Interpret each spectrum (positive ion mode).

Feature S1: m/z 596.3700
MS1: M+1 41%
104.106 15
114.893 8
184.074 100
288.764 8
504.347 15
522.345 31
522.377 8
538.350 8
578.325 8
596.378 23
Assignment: lysophosphatidylcholine; LPC 24:6; C32H54NO7P; [M+H]+. Double-bond position and branching are not determined. RT = 2.9 min.
Peak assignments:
  104.106 C5H14NO+
  504.347 C26H51NO6P+ (loss of C6H4O)

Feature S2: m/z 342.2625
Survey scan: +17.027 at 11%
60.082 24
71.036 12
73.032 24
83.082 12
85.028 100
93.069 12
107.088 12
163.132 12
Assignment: Ion formula C19H36NO4+; adduct and structure open. Class: Fatty Acyls. Confidence 1.00. RT = 2.9 min.
Peak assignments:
  60.082 C3H10N+
  85.028 C4H5O2+
  93.069 C7H9+
  163.132 C8H19O3+ (loss of C11H17NO)

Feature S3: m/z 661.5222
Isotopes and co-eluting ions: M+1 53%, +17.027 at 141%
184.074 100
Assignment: Likely formula C36H73N2O6P ([M+H]+, ion C36H74N2O6P+). Class: Sphingolipids. Confidence 0.99. RT = 2.9 min

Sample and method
Organism or sample type: Homo sapiens
Instrument: ABI Sciex 6600 TripleTOF
Genotype: circLARP2 knockout
Strain: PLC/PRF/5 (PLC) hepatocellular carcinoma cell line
Material: Cultured cells
Sample: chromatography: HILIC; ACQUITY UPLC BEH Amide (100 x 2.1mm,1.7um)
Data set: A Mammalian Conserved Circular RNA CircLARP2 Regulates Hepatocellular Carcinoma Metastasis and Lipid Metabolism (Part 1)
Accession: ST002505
